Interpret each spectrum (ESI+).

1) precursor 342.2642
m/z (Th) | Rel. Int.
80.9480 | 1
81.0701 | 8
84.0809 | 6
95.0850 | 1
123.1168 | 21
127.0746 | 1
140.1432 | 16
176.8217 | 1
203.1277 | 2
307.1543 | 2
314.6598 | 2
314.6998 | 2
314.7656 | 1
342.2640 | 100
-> Composition C19H36NO4+; not identified further. Class: Fatty Acyls. Retention time: 5.9 min.
Annotated peaks: 81.0701: C6H9+; 84.0809: C5H10N+; 95.0850: C7H11+; 123.1168: C9H15+; 127.0746: C7H11O2+; 140.1432: C9H18N+; 203.1277: C10H19O4+; 342.2640: C19H36NO4+ precursor

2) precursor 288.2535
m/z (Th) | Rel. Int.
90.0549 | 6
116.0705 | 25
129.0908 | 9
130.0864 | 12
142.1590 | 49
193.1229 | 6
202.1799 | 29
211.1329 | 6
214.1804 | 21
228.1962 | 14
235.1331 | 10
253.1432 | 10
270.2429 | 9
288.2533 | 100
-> C16H34NO3+; most likely C16H33NO3 as [M+H]+. No structure assigned. Retention time: 5.9 min.
Annotated peaks: 90.0549: C3H8NO2+; 116.0705: C5H10NO2+; 129.0908: C7H13O2+; 130.0864: C6H12NO2+; 142.1590: C9H20N+; 202.1799: C11H24NO2+; 214.1804: C12H24NO2+; 228.1962: C13H26NO2+; 270.2429: C16H32NO2+; 288.2533: C16H34NO3+ precursor

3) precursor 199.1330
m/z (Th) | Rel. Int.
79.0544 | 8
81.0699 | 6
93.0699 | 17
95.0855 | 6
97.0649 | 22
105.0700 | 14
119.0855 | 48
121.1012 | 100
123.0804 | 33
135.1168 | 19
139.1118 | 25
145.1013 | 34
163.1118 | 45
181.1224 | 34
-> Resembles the [M+H-H2O]+ spectrum of a known compound (CC(C)(O)C1CC=C(CCO)C(O)C1, m/z 183.1380); the precursor differs by +O. That gives C11H19O3+. The formula is firmer than the structure. Retention time: 6.0 min.
Annotated peaks: 79.0544: C6H7+; 81.0699: C6H9+; 93.0699: C7H9+; 95.0855: C7H11+; 97.0649: C6H9O+; 105.0700: C8H9+; 119.0855: C9H11+; 121.1012: C9H13+; 123.0804: C8H11O+; 135.1168: C10H15+; 139.1118: C9H15O+; 163.1118: C11H15O+; 181.1224: C11H17O2+

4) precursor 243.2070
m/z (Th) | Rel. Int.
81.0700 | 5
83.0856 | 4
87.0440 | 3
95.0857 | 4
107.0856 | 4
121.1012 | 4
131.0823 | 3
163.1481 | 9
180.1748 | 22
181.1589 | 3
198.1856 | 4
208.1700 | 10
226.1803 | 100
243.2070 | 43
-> C13H27N2O2+; most likely C13H26N2O2 as [M+H]+. No structure assigned. Class: Fatty Acyls. Retention time: 6.0 min.
Annotated peaks: 81.0700: C6H9+; 95.0857: C7H11+; 107.0856: C8H11+; 163.1481: C12H19+; 180.1748: C12H22N+; 208.1700: C13H22NO+; 226.1803: C13H24NO2+; 243.2070: C13H27N2O2+ precursor
Chance of each structure for C13H26N2O2 [M+H]+: tridecanediamide, NC(=O)CCCCCCCCCCCC(N)=O, p=0.39; none of these, p=0.61

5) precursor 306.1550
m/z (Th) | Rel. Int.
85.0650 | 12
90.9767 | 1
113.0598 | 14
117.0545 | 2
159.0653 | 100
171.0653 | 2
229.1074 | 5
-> Composition C13H24NO7+; not identified further. Class: Glycerolipids. Retention time: 6.1 min.
Annotated peaks: 85.0650: C5H9O+; 113.0598: C6H9O2+; 159.0653: C7H11O4+; 229.1074: C11H17O5+

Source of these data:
Source given for the study: Ocean Environmental Samples
Acquired on: Q Exactive
Study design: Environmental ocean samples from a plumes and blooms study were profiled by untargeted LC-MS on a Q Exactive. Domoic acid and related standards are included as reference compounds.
Method: Q Exactive LC-MS
Data set: 220420 PlumesBlooms EnvMetabOrbi
Repository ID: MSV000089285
